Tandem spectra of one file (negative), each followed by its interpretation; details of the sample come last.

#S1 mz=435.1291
220.1058 [6%]
219.1016 [8%] (C13H15O3-)
206.0456 [5%]
185.0089 [46%] (C7H5O6-)
175.0403 [9%] (C10H7O3-)
149.0601 [6%] (C9H9O2-)
141.0195 [11%] (C6H5O4-)
135.0450 [13%] (C8H7O2-)
134.0372 [9%]
113.0247 [6%] (C5H5O3-)
101.0244 [6%] (C4H5O3-)
99.9260 [8%]
99.0089 [24%] (C4H3O3-)
97.0295 [18%] (C5H5O2-)
95.0141 [5%] (C5H3O2-)
89.0245 [7%] (C3H5O3-)
85.0297 [11%] (C4H5O2-)
79.0189 [7%] (C5H3O-)
72.9932 [9%] (C2HO3-)
71.0138 [12%] (C3H3O2-)
69.0345 [100%] (C4H5O-)
59.0138 [23%] (C2H3O2-)
Call: Best formula C21H24O10 as [M-H]-; not identified further.

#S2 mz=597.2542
597.2545 [4%] (C29H41O13- (precursor))
194.0533 [2%]
193.0504 [100%] (C10H9O4-)
175.0398 [11%] (C10H7O3-)
160.0164 [12%]
149.0609 [7%] (C9H9O2-)
134.0372 [80%] (C8H6O2-•)
132.0216 [3%]
117.0346 [5%] (C8H5O-)
116.9283 [3%]
85.0293 [2%]
71.0138 [2%]
Call: C29H41O13-; most likely C29H42O13 as [M-H]-. No structure assigned. Confidence 0.94.

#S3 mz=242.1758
242.1758 [100%] (C13H24NO3- (precursor))
226.1529 [2%]
225.1493 [39%] (C13H21O3- loss of NH3)
224.1652 [5%] (C13H22NO2- loss of H2O)
218.8276 [1%]
198.1863 [1%]
182.1627 [2%]
181.1595 [27%] (C12H21O- loss of CH3NO2)
Call: C13H24NO3-; most likely C13H25NO3 as [M-H]-. No structure assigned. Likely class: Fatty Acyls. Confidence 1.00.
Possible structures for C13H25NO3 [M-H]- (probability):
- 13-amino-13-oxotridecanoic acid, NC(=O)CCCCCCCCCCCC(=O)O (in silico) (17%)
- something else (83%)

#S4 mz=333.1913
291.1820 [7%]
218.7600 [6%]
191.0176 [6%]
161.1171 [5%] (C8H17O3-)
71.0138 [6%] (C3H3O2-)
59.0138 [100%] (C2H3O2-)
58.0503 [6%]
58.0173 [5%]
Call: C16H29O7-; most likely C16H30O7 as [M-H]-. No structure assigned. Confidence 0.92.

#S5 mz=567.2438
567.2444 [7%] (C28H39O12- (precursor))
163.0399 [100%] (C9H7O3-)
145.0293 [22%] (C9H5O2-)
119.0501 [53%] (C8H7O-)
117.0345 [8%] (C8H5O-)
71.0137 [2%]
Call: C28H39O12-; most likely C28H40O12 as [M-H]-. No structure assigned. Confidence 0.94.

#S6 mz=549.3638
507.3536 [13%] (C26H51O9- loss of C2H2O)
505.2816 [3%]
489.3428 [31%] (C26H49O8- loss of C2H4O2)
345.3017 [6%]
207.1023 [4%] (C12H15O3-)
161.0451 [2%]
125.0240 [3%]
116.9282 [24%]
115.9205 [12%]
113.0244 [7%] (C5H5O3-)
101.0242 [8%] (C4H5O3-)
99.9256 [5%]
99.0087 [4%]
97.0292 [3%]
87.0087 [3%]
85.0292 [11%] (C4H5O2-)
83.0139 [4%]
73.0294 [4%] (C3H5O2-)
71.0137 [15%] (C3H3O2-)
69.0346 [3%]
59.0138 [100%] (C2H3O2-)
57.0346 [3%]
Call: The ion is C28H53O10-. Confidence 0.99.

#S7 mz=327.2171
327.2173 [100%] (C18H31O5- (precursor))
299.0563 [4%]
291.1961 [4%] (C18H27O3- loss of 2 H2O)
284.0329 [2%]
256.0370 [3%]
239.1288 [3%] (C13H19O4- loss of C5H12O)
229.1442 [16%] (C12H21O4- loss of C6H10O)
221.1182 [4%]
212.1371 [1%]
211.1337 [28%] (C12H19O3-)
209.1181 [2%] (C12H17O3-)
193.1236 [2%] (C12H17O2-)
185.1185 [2%] (C10H17O3-)
183.1386 [5%] (C11H19O2-)
177.1281 [1%] (C12H17O-)
171.1023 [10%] (C9H15O3-)
167.1443 [1%] (C11H19O-)
165.0192 [2%]
127.1124 [2%] (C8H15O-)
125.0966 [2%] (C8H13O-)
97.0657 [5%] (C6H9O-)
85.0294 [5%] (C4H5O2-)
Call: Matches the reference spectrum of FA 18:2;O3: C18H32O5, ion [M-H]-. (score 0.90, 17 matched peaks).

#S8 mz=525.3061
254.9813 [12%]
175.0243 [5%] (C6H7O6-)
161.0454 [2%]
115.0033 [3%]
113.0241 [7%] (C5H5O3-)
101.0240 [4%] (C4H5O3-)
96.9598 [3%]
89.0243 [4%]
85.0293 [4%] (C4H5O2-)
80.9649 [3%]
73.0295 [2%]
71.0138 [11%] (C3H3O2-)
59.0138 [100%] (C2H3O2-)
Call: C28H45O9-; most likely C28H46O9 as [M-H]-. No structure assigned. Confidence 0.95.

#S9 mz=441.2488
71.0140 [3%]
59.0138 [100%] (C2H3O2-)
Call: The ion is C23H37O8-. Confidence 0.98.

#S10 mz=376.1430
376.1415 [7%] (C16H26NO7S- (precursor))
358.1322 [15%] (C16H24NO6S- loss of H2O)
330.1376 [5%] (C15H24NO5S- loss of CH2O2)
215.9730 [7%]
214.0354 [6%] (C8H8NO6-)
196.0249 [100%] (C8H6NO5-)
170.0458 [13%] (C7H8NO4-)
168.0300 [18%] (C7H6NO4-)
161.1004 [100%] (C8H17OS-)
152.0352 [31%] (C7H6NO3-)
127.0033 [4%] (C5H3O4-)
126.0561 [15%] (C6H8NO2-)
124.0403 [19%] (C6H6NO2-)
108.0455 [23%] (C6H6NO-)
98.0611 [8%] (C5H8NO-)
98.0248 [38%] (C4H4NO2-)
96.0452 [6%] (C5H6NO-)
83.0503 [6%] (C5H7O-)
83.0138 [8%] (C4H3O2-)
82.0299 [15%] (C4H4NO-)
80.0507 [6%] (C5H6N-)
71.0503 [5%] (C4H7O-)
Call: The ion is best explained as C16H26NO7S-.

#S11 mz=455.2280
455.2278 [100%] (C23H35O9- (precursor))
413.2178 [24%] (C21H33O8- loss of C2H2O)
395.2071 [10%] (C21H31O7- loss of C2H4O2)
251.1657 [9%] (C15H23O3-)
235.1700 [17%] (C15H23O2-)
185.0088 [19%] (C7H5O6-)
161.0454 [5%] (C6H9O5-)
115.9205 [3%]
113.0243 [12%] (C5H5O3-)
101.0241 [21%] (C4H5O3-)
99.0089 [11%] (C4H3O3-)
97.0291 [7%] (C5H5O2-)
95.0133 [4%] (C5H3O2-)
89.0244 [8%] (C3H5O3-)
85.0294 [15%] (C4H5O2-)
83.0136 [6%] (C4H3O2-)
73.0295 [16%] (C3H5O2-)
72.9929 [4%] (C2HO3-)
71.0138 [34%] (C3H3O2-)
69.0345 [26%] (C4H5O-)
59.0138 [85%] (C2H3O2-)
55.0187 [4%] (C3H3O-)
Call: The ion is C23H35O9-. Confidence 1.00.

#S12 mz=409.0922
409.0924 [91%] (C22H17O8- (precursor))
366.1061 [4%]
365.1025 [74%] (C21H17O6- loss of CO2)
349.0728 [2%]
335.0561 [2%]
312.0273 [18%]
284.0320 [5%]
281.0427 [4%]
280.0373 [100%]
269.0086 [6%]
268.0375 [4%]
252.0414 [3%]
224.0479 [2%]
216.9556 [2%]
185.0089 [2%]
69.0344 [5%] (C4H5O-)
Call: Tentative composition C22H17O8-. Confidence 0.72.
Possible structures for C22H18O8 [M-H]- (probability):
- CC1(C)CCc2c(cc3oc(C(=O)O)c(-c4ccc5c(c4)OCO5)c(=O)c3c2O)O1 (11%)
- something else (89%)

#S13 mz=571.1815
495.1649 [18%] (C27H27O9- loss of C2H4O3)
452.1789 [7%]
451.1758 [100%] (C26H27O7-)
423.1806 [12%] (C25H27O6-)
407.1865 [9%] (C25H27O5-)
259.0971 [4%]
246.0889 [7%]
245.0813 [13%] (C14H13O4-)
244.0735 [10%]
229.0863 [3%]
217.0863 [7%] (C13H13O3-)
207.1023 [15%] (C12H15O3-)
206.0901 [3%]
205.0865 [89%] (C12H13O3-)
177.0916 [8%] (C11H13O2-)
176.0476 [3%]
175.0395 [3%]
163.1125 [3%]
161.0967 [8%] (C11H13O-)
161.0241 [3%]
123.0449 [9%] (C7H7O2-)
59.0137 [3%]
Call: Best formula C29H32O12 as [M-H]-; not identified further.

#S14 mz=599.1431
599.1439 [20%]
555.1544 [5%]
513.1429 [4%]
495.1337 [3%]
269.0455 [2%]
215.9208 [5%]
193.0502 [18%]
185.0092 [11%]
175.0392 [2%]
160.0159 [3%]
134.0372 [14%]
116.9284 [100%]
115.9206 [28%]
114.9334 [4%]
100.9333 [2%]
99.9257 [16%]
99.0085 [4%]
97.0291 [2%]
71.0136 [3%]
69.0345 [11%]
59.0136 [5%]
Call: Not annotated.

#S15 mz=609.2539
563.3029 [3%]
447.2219 [3%]
447.1481 [11%]
179.0347 [60%] (C9H7O4-)
161.0241 [70%] (C9H5O3-)
152.0114 [6%]
136.0482 [2%]
135.0448 [100%] (C8H7O2-)
134.0372 [8%]
133.0291 [26%] (C8H5O2-)
116.9282 [11%]
115.9201 [3%]
113.0238 [4%] (C5H5O3-)
108.0213 [2%]
107.0501 [2%]
101.0242 [7%] (C4H5O3-)
99.0085 [3%]
89.0242 [8%] (C3H5O3-)
85.0291 [4%]
73.0292 [3%]
71.0137 [11%] (C3H3O2-)
59.0138 [10%] (C2H3O2-)
Call: The ion is C30H41O13-. Confidence 1.00.

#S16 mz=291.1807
291.1808 [14%] (C14H27O6- (precursor))
219.0774 [14%]
217.1264 [5%]
161.0999 [8%]
161.0455 [20%]
159.0296 [10%]
135.0457 [6%]
113.0245 [41%] (C5H5O3-)
101.0244 [95%] (C4H5O3-)
99.0088 [20%]
95.0140 [6%]
89.0245 [8%]
85.0294 [48%] (C4H5O2-)
83.0139 [22%] (C4H3O2-)
73.0295 [48%] (C3H5O2-)
71.0138 [100%] (C3H3O2-)
59.0138 [78%] (C2H3O2-)
57.0346 [8%]
55.0189 [13%]
Call: [M-H]-, C14H28O6, CCCCCCCCOC1OC(CO)C(O)C(O)C1O, Octyl beta-D-glucopyranoside [level 2] Stereochemistry is not determined. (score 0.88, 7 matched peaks).

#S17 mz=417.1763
417.1758 [95%] (C19H29O10- (precursor))
267.0710 [62%] (C9H15O9-)
262.1143 [10%]
249.0616 [74%] (C9H13O8-)
216.1432 [19%]
216.1174 [33%]
167.1071 [100%] (C10H15O2-)
161.0443 [14%] (C6H9O5-)
119.0344 [12%] (C4H7O4-)
113.0242 [63%] (C5H5O3-)
101.0242 [34%] (C4H5O3-)
99.0084 [33%] (C4H3O3-)
95.0137 [13%] (C5H3O2-)
89.0241 [39%] (C3H5O3-)
87.0083 [15%] (C3H3O3-)
85.0292 [47%] (C4H5O2-)
75.0085 [36%] (C2H3O3-)
73.0293 [18%] (C3H5O2-)
72.9929 [26%] (C2HO3-)
71.0137 [91%] (C3H3O2-)
59.0137 [88%] (C2H3O2-)
57.0343 [14%] (C3H5O-)
Call: The ion is C19H29O10-. Confidence 0.99.

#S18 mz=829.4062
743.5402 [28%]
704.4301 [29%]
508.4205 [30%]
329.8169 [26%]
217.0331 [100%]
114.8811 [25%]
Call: No confident match or formula.

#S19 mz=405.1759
405.1761 [78%] (C18H29O10- (precursor))
387.1662 [3%]
249.0612 [27%] (C9H13O8-)
231.0504 [4%]
175.0244 [4%]
155.1075 [100%] (C9H15O2-)
117.0192 [3%]
113.0242 [21%] (C5H5O3-)
103.0034 [2%]
99.0085 [10%] (C4H3O3-)
95.0137 [5%] (C5H3O2-)
89.0244 [3%]
87.0087 [7%] (C3H3O3-)
85.0294 [17%] (C4H5O2-)
75.0087 [19%] (C2H3O3-)
72.9931 [5%] (C2HO3-)
71.0138 [13%] (C3H3O2-)
59.0138 [16%] (C2H3O2-)
Call: The ion is C18H29O10-. Confidence 1.00.

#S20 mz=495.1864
449.2325 [28%]
265.1088 [21%]
196.0245 [21%]
165.0191 [100%] (C8H5O4-)
155.1081 [20%] (C9H15O2-)
119.0498 [14%] (C8H7O-)
116.9285 [14%]
113.0240 [14%] (C5H5O3-)
101.0239 [19%] (C4H5O3-)
99.9253 [14%]
99.0084 [14%] (C4H3O3-)
97.8574 [9%]
97.0294 [13%] (C5H5O2-)
89.0973 [10%] (C5H13O-)
89.0246 [14%] (C3H5O3-)
71.0139 [29%] (C3H3O2-)
69.0343 [13%] (C4H5O-)
65.0031 [17%] (C4HO-)
59.0138 [86%] (C2H3O2-)
Call: Tentative composition C24H31O11-. Confidence 0.80.

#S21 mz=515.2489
497.2400 [13%]
399.2396 [23%]
219.1022 [8%] (C13H15O3-)
215.8980 [21%]
207.1018 [9%] (C12H15O3-)
191.0550 [5%] (C7H11O6-)
185.0087 [21%] (C7H5O6-)
161.0449 [8%] (C6H9O5-)
119.0348 [5%] (C4H7O4-)
116.9280 [13%]
115.9205 [8%]
115.0035 [8%] (C4H3O4-)
113.0239 [9%] (C5H5O3-)
101.0241 [15%] (C4H5O3-)
99.0085 [11%] (C4H3O3-)
89.0241 [13%] (C3H5O3-)
85.0293 [13%] (C4H5O2-)
73.0293 [12%] (C3H5O2-)
72.9930 [12%] (C2HO3-)
71.0138 [100%] (C3H3O2-)
69.0344 [22%] (C4H5O-)
59.0138 [48%] (C2H3O2-)
Call: Tentative composition C25H39O11-. Confidence 0.83.

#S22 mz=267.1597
267.1598 [100%] (C15H23O4- (precursor))
249.1493 [14%] (C15H21O3- loss of H2O)
231.1383 [2%] (C15H19O2- loss of 2 H2O)
228.1922 [2%]
223.1695 [10%] (C14H23O2- loss of CO2)
205.1588 [9%] (C14H21O- loss of CH2O3)
181.1221 [2%] (C11H17O2- loss of C4H6O2)
179.1438 [25%] (C12H19O- loss of C3H4O3)
142.1677 [2%]
137.0968 [6%] (C9H13O-)
127.0758 [2%] (C7H11O2-)
122.0145 [2%]
111.0813 [31%] (C7H11O-)
109.0656 [3%] (C7H9O-)
98.9558 [5%]
95.0862 [3%] (C7H11-)
85.0292 [3%] (C4H5O2-)
71.0135 [3%] (C3H3O2-)
69.0345 [3%] (C4H5O-)
59.0137 [12%] (C2H3O2-)
Call: C15H23O4-; most likely C15H24O4 as [M-H]-. No structure assigned. Confidence 0.99.
Possible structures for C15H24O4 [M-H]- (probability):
- CC(O)C1C2CCC(O2)C1CC=CCCCC(=O)O (6%)
- CC(C)C(=O)C1(C(C)CC(=O)O)CCC(C)C(=O)C1 (3%)
- something else (91%)

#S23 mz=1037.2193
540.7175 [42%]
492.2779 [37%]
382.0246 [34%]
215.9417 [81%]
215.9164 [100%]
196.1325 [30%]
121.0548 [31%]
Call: Unknown.

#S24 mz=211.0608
211.0613 [7%] (C10H11O5- (precursor))
167.0713 [10%] (C9H11O3- loss of CO2)
111.0448 [100%] (C6H7O2-)
109.0656 [4%]
99.0085 [52%] (C4H3O3-)
71.0137 [2%]
Call: The ion is C10H11O5-. Confidence 0.99.

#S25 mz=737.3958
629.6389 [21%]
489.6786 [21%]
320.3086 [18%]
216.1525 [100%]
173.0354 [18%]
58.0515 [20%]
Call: No annotation.
